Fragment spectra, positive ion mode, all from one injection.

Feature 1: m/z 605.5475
peaks = [(95.085,35,"C7H11+"),(97.101,19,"C7H13+"),(109.101,25,"C8H13+"),(111.117,12,"C8H15+"),(121.101,16,"C9H13+"),(123.117,13,"C9H15+"),(135.117,16,"C10H15+"),(137.133,6,"C10H17+"),(149.132,7,"C11H17+"),(151.148,5,"C11H19+"),(247.242,8,"C18H31+"),(265.253,20,"C18H33O+"),(267.268,7,"C18H35O+"),(605.550,100,"C39H73O4+ precursor")]
-> C39H73O4+; most likely C39H74O5 as [M+H-H2O]+. No structure assigned. Observed at 22.1 min.

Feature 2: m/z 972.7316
peaks = [(252.268,11,"C17H34N+"),(264.268,100,"C18H34N+"),(282.279,17,"C18H36NO+"),(612.606,3),(630.619,7,"C42H80NO2+")]
-> C54H102NO13+; most likely C54H101NO13 as [M+H]+. No structure assigned. Likely class: Sphingolipids. Observed at 22.8 min.

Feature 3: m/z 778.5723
peaks = [(91.054,6,"C7H7+"),(93.069,7,"C7H9+"),(95.085,8,"C7H11+"),(105.070,6,"C8H9+"),(107.085,5,"C8H11+"),(119.085,7,"C9H11+"),(121.101,7,"C9H13+"),(131.085,5,"C10H11+"),(133.101,6,"C10H13+"),(184.073,5,"C5H15NO4P+"),(294.315,18,"C20H40N+"),(361.273,8,"C23H37O3+"),(387.289,100,"C25H39O3+"),(392.292,22,"C20H43NO4P+")]
-> Ion formula C45H81NO7P+; adduct and structure open. Likely class: Glycerophospholipids. Observed at 21.8 min.

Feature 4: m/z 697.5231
peaks = [(146.982,19,"C2H5NaO4P+"),(474.467,4),(492.478,3),(514.459,100),(515.463,23),(638.453,35,"C34H66NNaO6P+ (C3H9N lost)"),(639.456,9),(697.526,2,"C37H75N2NaO6P+ precursor")]
-> Lipid SM 32:1;O2 (C37H75N2O6P, [M+Na]+); chains and positions are not fixed. Observed at 15.7 min.

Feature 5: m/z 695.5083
peaks = [(146.982,12,"C2H5NaO4P+"),(472.451,3),(490.462,3),(512.443,100,"C32H59NNaO2+"),(636.436,40,"C34H64NNaO6P+ (C3H9N lost)"),(695.509,4,"C37H73N2NaO6P+ precursor")]
-> C37H73N2NaO6P+; most likely C37H73N2O6P as [M+Na]+. No structure assigned. Observed at 13.8 min.

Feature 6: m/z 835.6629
peaks = [(146.982,14,"C2H5NaO4P+"),(612.608,3),(630.619,2),(652.600,100),(653.604,37),(776.593,33,"C44H84NNaO6P+ (C3H9N lost)"),(777.596,14),(835.668,3,"C47H93N2NaO6P+ precursor")]
-> C47H93N2NaO6P+; most likely C47H93N2O6P as [M+Na]+. No structure assigned. Likely class: Sphingolipids. Observed at 23.2 min.

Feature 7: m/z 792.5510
peaks = [(91.054,9,"C7H7+"),(93.070,6,"C7H9+"),(95.085,10,"C7H11+"),(97.101,5,"C7H13+"),(105.069,6,"C8H9+"),(109.101,7,"C8H13+"),(117.069,7,"C9H9+"),(119.085,8,"C9H11+"),(131.085,11,"C10H11+"),(145.101,6,"C11H13+"),(184.073,49,"C5H15NO4P+"),(341.304,13,"C21H41O3+"),(354.278,7,"C24H36NO+"),(651.533,100,"C43H71O4+")]
-> Ion formula C45H79NO8P+; adduct and structure open. Likely class: Glycerophospholipids. Observed at 20.4 min.

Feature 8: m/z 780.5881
peaks = [(91.054,10,"C7H7+"),(93.069,9,"C7H9+"),(95.085,9,"C7H11+"),(105.070,8,"C8H9+"),(119.085,15,"C9H11+"),(121.101,9,"C9H13+"),(129.054,11,"C6H9O3+"),(131.085,8,"C10H11+"),(133.101,11,"C10H13+"),(203.179,19,"C15H23+"),(269.226,10,"C20H29+"),(322.346,31,"C22H44N+"),(361.273,100,"C23H37O3+"),(420.323,41,"C22H47NO4P+")]
-> Ion formula C45H83NO7P+; adduct and structure open. Likely class: Glycerophospholipids. Observed at 22.9 min.

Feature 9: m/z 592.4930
peaks = [(104.107,4,"C5H14NO+"),(184.074,1),(221.118,1),(298.311,26,"C19H40NO+"),(299.314,4),(316.321,1),(321.206,7,"C19H29O4+"),(322.210,1),(574.484,3,"C36H64NO4+ (H2O lost)"),(575.487,1),(592.494,100,"C36H66NO5+ precursor")]
-> Ion C36H66NO5+; neutral C36H65NO5, RDBE 5; structure open. Observed at 14.3 min.

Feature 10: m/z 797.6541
peaks = [(90.862,3),(107.006,3),(130.124,3),(146.975,3),(184.073,100,"C5H15NO4P+"),(185.076,12),(186.077,6),(214.084,2),(275.226,2),(377.844,2),(498.237,3),(545.900,3),(585.317,3),(589.082,3)]
-> Ion formula C46H90N2O6P+; adduct and structure open. Likely class: Sphingolipids. Observed at 21.3 min.

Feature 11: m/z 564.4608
peaks = [(104.107,1,"C5H14NO+"),(221.118,1),(270.279,27,"C17H36NO+"),(271.283,4),(321.207,8,"C19H29O4+"),(322.210,1),(382.259,1),(546.453,4,"C34H60NO4+ (H2O lost)"),(547.457,1),(564.462,100,"C34H62NO5+ precursor")]
-> C34H62NO5+ fits the precursor and fragments; [M+H]+ of C34H61NO5. Structure not assigned. Observed at 11.9 min.

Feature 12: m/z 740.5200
peaks = [(95.085,8,"C7H11+"),(109.101,5,"C8H13+"),(121.101,3),(123.117,5,"C9H15+"),(135.117,3),(137.132,3),(175.148,3),(184.073,18,"C5H15NO4P+"),(245.226,3),(263.237,12,"C18H31O+"),(306.279,5,"C20H36NO+"),(337.274,6,"C21H37O3+"),(599.503,100,"C39H67O4+"),(600.508,6)]
-> Ion formula C41H75NO8P+; adduct and structure open. Likely class: Glycerophospholipids. Observed at 17.9 min.

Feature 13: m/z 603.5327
peaks = [(93.070,12,"C7H9+"),(95.085,64,"C7H11+"),(97.101,18,"C7H13+"),(107.085,11,"C8H11+"),(109.101,43,"C8H13+"),(111.117,10,"C8H15+"),(121.101,15,"C9H13+"),(123.117,28,"C9H15+"),(133.101,11,"C10H13+"),(135.117,13,"C10H15+"),(137.132,15,"C10H17+"),(161.132,9,"C12H17+"),(263.237,18,"C18H31O+"),(603.534,100,"C39H71O4+ precursor")]
-> C39H71O4+; most likely C39H72O5 as [M+H-H2O]+. No structure assigned. Likely class: Glycerolipids. Observed at 17.3 min.

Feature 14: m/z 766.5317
peaks = [(95.085,2),(125.000,2),(146.982,100,"C2H5NaO4P+"),(184.073,60),(225.221,2),(263.237,2),(465.237,7,"C23H39NaO6P+"),(561.488,48,"C36H65O4+"),(562.491,7),(583.469,86),(584.473,13),(707.462,19,"C38H69NaO8P+ (C3H9N lost)"),(708.465,3),(766.532,6,"C41H78NNaO8P+ precursor")]
-> C41H78NNaO8P+; most likely C41H78NO8P as [M+Na]+. No structure assigned. Likely class: Glycerophospholipids. Observed at 17.7 min.

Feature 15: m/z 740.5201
peaks = [(91.054,9,"C7H7+"),(95.085,15,"C7H11+"),(105.070,8,"C8H9+"),(109.101,9,"C8H13+"),(119.085,13,"C9H11+"),(123.117,6,"C9H15+"),(131.086,6,"C10H11+"),(133.101,10,"C10H13+"),(203.179,17,"C15H23+"),(239.237,11,"C16H31O+"),(313.274,100,"C19H37O3+"),(330.279,10,"C22H36NO+"),(367.284,8,"C22H39O4+"),(599.503,96,"C39H67O4+")]
-> PE 36:4, C41H74NO8P, [M+H]+; phosphatidylethanolamine by its class-specific fragments. Sum composition; the individual chains are not resolved. Observed at 19.0 min.

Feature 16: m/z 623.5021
peaks = [(91.054,40,"C7H7+"),(93.070,27,"C7H9+"),(95.085,52,"C7H11+"),(105.070,30,"C8H9+"),(109.101,33,"C8H13+"),(117.070,27,"C9H9+"),(119.085,31,"C9H11+"),(123.117,16,"C9H15+"),(131.085,40,"C10H11+"),(133.101,19,"C10H13+"),(145.101,25,"C11H13+"),(159.117,16,"C12H15+"),(239.237,17,"C16H31O+"),(623.503,100,"C41H67O4+ precursor")]
-> C41H67O4+; most likely C41H68O5 as [M+H-H2O]+. No structure assigned. Likely class: Glycerolipids. Observed at 14.5 min.

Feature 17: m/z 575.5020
peaks = [(93.070,7,"C7H9+"),(95.085,44,"C7H11+"),(97.101,9,"C7H13+"),(107.085,6,"C8H11+"),(109.101,28,"C8H13+"),(121.101,8,"C9H13+"),(123.117,21,"C9H15+"),(133.101,7,"C10H13+"),(135.117,7,"C10H15+"),(137.132,10,"C10H17+"),(161.132,7,"C12H17+"),(239.237,13,"C16H31O+"),(263.237,16,"C18H31O+"),(575.503,100,"C37H67O4+ precursor")]
-> Ion formula C37H67O4+; adduct and structure open. Likely class: Glycerolipids. Observed at 15.1 min.

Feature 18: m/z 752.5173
peaks = [(146.982,88,"C2H5NaO4P+"),(184.073,7),(413.206,2),(465.237,6,"C23H39NaO6P+"),(547.472,50,"C35H63O4+"),(569.454,100),(693.446,28,"C37H67NaO8P+ (C3H9N lost)"),(752.520,10,"C40H76NNaO8P+ precursor")]
-> C40H76NNaO8P+; most likely C40H76NO8P as [M+Na]+. No structure assigned. Likely class: Glycerophospholipids. Observed at 16.6 min.

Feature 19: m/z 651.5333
peaks = [(91.054,37,"C7H7+"),(93.070,26,"C7H9+"),(95.085,43,"C7H11+"),(105.070,27,"C8H9+"),(109.101,30,"C8H13+"),(117.070,26,"C9H9+"),(119.085,29,"C9H11+"),(123.117,15,"C9H15+"),(131.085,38,"C10H11+"),(133.101,17,"C10H13+"),(145.101,22,"C11H13+"),(159.117,15,"C12H15+"),(341.305,15,"C21H41O3+"),(651.534,100,"C43H71O4+ precursor")]
-> C43H71O4+; most likely C43H72O5 as [M+H-H2O]+. No structure assigned. Observed at 16.5 min.

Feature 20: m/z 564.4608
peaks = [(221.117,1),(270.279,23,"C17H36NO+"),(271.282,3),(321.206,8,"C19H29O4+"),(322.209,1),(382.259,2,"C21H36NO5+"),(546.452,3,"C34H60NO4+ (H2O lost)"),(547.457,1),(564.461,100,"C34H62NO5+ precursor")]
-> C34H62NO5+ fits the precursor and fragments; [M+H]+ of C34H61NO5. Structure not assigned. Observed at 12.5 min.

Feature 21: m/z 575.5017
peaks = [(93.070,8,"C7H9+"),(95.085,44,"C7H11+"),(97.101,10,"C7H13+"),(107.085,7,"C8H11+"),(109.101,29,"C8H13+"),(121.101,10,"C9H13+"),(123.117,22,"C9H15+"),(133.101,7,"C10H13+"),(135.117,8,"C10H15+"),(137.132,11,"C10H17+"),(175.148,6,"C13H19+"),(239.237,13,"C16H31O+"),(263.237,16,"C18H31O+"),(575.503,100,"C37H67O4+ precursor")]
-> Ion formula C37H67O4+; adduct and structure open. Likely class: Glycerolipids. Observed at 14.7 min.

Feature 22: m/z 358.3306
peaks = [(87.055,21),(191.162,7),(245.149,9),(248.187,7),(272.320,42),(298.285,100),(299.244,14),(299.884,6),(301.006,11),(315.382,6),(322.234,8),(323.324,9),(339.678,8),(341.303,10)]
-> Ion formula C21H44NO3+; adduct and structure open. Observed at 11.3 min.

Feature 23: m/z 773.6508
peaks = [(121.101,3),(135.117,2),(184.073,9,"C5H15NO4P+"),(264.268,56,"C18H34N+"),(392.388,22,"C26H50NO+"),(614.622,100,"C42H80NO+"),(632.633,59,"C42H82NO2+")]
-> Ion formula C44H90N2O6P+; adduct and structure open. Likely class: Organic phosphoric acids and derivatives. Observed at 24.1 min.

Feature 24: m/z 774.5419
peaks = [(91.054,3),(93.069,3),(95.085,2),(105.070,2),(119.085,3),(125.000,3),(131.085,3),(133.101,2),(184.073,100,"C5H15NO4P+"),(185.077,22),(186.077,9),(292.299,8,"C20H38N+"),(385.273,34,"C25H37O3+"),(390.276,9,"C20H41NO4P+")]
-> Ion formula C45H77NO7P+; adduct and structure open. Likely class: Glycerophospholipids. Observed at 19.6 min.

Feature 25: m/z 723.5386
peaks = [(146.982,16,"C2H5NaO4P+"),(500.483,3),(518.493,3),(540.475,100),(541.478,22),(664.467,32,"C36H68NNaO6P+ (C3H9N lost)"),(665.471,8),(723.542,2,"C39H77N2NaO6P+ precursor")]
-> Lipid SM 34:2;O2 (C39H77N2O6P, [M+Na]+); chains and positions are not fixed. Observed at 16.1 min.

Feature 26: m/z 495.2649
peaks = [(327.079,14,"C18H16O4P+"),(328.082,3),(383.141,58,"C22H24O4P+"),(384.145,15),(439.204,100,"C26H32O4P+ (C4H8 lost)"),(440.207,32),(441.210,3),(495.267,82,"C30H40O4P+ precursor")]
-> Ion formula C30H40O4P+; adduct and structure open. Likely class: Organic phosphoric acids and derivatives. Observed at 21.0 min.

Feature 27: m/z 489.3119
peaks = [(321.125,21,"C17H22O4P+"),(377.188,100,"C21H30O4P+"),(433.250,28,"C25H38O4P+ (C4H8 lost)"),(489.313,2,"C29H46O4P+ precursor")]
-> C29H46O4P+; most likely C29H45O4P as [M+H]+. No structure assigned. Observed at 12.6 min.
Possible structures for C29H45O4P [M+H]+ (probability): bis(2,4-ditert-butylphenyl) methyl phosphate, COP(=O)(Oc1ccc(C(C)(C)C)cc1C(C)(C)C)Oc1ccc(C(C)(C)C)cc1C(C)(C)C 0.37 | other 0.63

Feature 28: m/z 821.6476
peaks = [(146.982,11,"C2H5NaO4P+"),(598.592,3),(616.603,2),(638.584,100),(639.587,10),(762.576,39,"C43H82NNaO6P+ (C3H9N lost)"),(763.580,4),(821.650,3,"C46H91N2NaO6P+ precursor")]
-> C46H91N2NaO6P+; most likely C46H91N2O6P as [M+Na]+. No structure assigned. Likely class: Sphingolipids. Observed at 22.4 min.

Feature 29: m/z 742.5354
peaks = [(95.085,7,"C7H11+"),(109.101,5,"C8H13+"),(121.101,4,"C9H13+"),(123.117,4),(135.117,5,"C10H15+"),(149.132,3),(184.073,23,"C5H15NO4P+"),(263.237,7,"C18H31O+"),(265.252,9,"C18H33O+"),(306.279,4,"C20H36NO+"),(337.274,3),(339.289,3),(601.519,100,"C39H69O4+"),(602.522,28)]
-> Ion formula C41H77NO8P+; adduct and structure open. Likely class: Glycerophospholipids. Observed at 19.4 min.

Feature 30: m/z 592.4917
peaks = [(221.117,1,"C13H17O3+"),(237.149,1),(265.143,4,"C15H21O4+"),(298.310,31,"C19H40NO+"),(316.321,1),(478.352,2,"C28H48NO5+"),(504.405,1),(535.424,3,"C32H57NO5+•"),(536.431,14,"C32H58NO5+ (C4H8 lost)"),(564.499,1,"C35H66NO4+ (CO lost)"),(574.483,2,"C36H64NO4+ (H2O lost)"),(592.494,100,"C36H66NO5+ precursor")]
-> Best formula C36H65NO5 as [M+H]+; not identified further. Observed at 16.6 min.

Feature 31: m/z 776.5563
peaks = [(91.054,6,"C7H7+"),(93.070,7,"C7H9+"),(95.085,5,"C7H11+"),(105.070,5,"C8H9+"),(107.085,5,"C8H11+"),(119.085,6,"C9H11+"),(131.085,7,"C10H11+"),(133.101,5,"C10H13+"),(145.101,5,"C11H13+"),(184.073,24,"C5H15NO4P+"),(185.077,4),(294.315,21,"C20H40N+"),(385.274,100,"C25H37O3+"),(392.292,25,"C20H43NO4P+")]
-> Ion formula C45H79NO7P+; adduct and structure open. Likely class: Glycerophospholipids. Observed at 21.3 min.

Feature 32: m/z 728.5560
peaks = [(95.085,6,"C7H11+"),(97.101,2),(109.101,4,"C8H13+"),(121.101,3),(123.117,3),(135.117,2),(263.237,3),(294.315,14,"C20H40N+"),(295.319,2),(337.274,100,"C21H37O3+"),(338.277,19),(339.289,2),(392.292,18,"C20H43NO4P+"),(393.296,3)]
-> Ion formula C41H79NO7P+; adduct and structure open. Observed at 21.9 min.

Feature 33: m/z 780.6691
peaks = [(184.074,4),(250.253,11,"C17H32N+"),(252.269,13,"C17H34N+"),(264.269,100,"C18H34N+"),(265.272,16),(282.279,13,"C18H36NO+"),(283.282,2),(354.374,3),(602.624,5,"C41H80NO+"),(603.627,2),(618.619,2)]
-> C47H90NO7+; most likely C47H91NO8 as [M+H-H2O]+. No structure assigned. Likely class: Sphingolipids. Observed at 23.8 min.

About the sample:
Organism: Homo sapiens
Method: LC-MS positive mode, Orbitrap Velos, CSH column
Extract: modified Folch chloroform/methanol
Material: plasma
Study: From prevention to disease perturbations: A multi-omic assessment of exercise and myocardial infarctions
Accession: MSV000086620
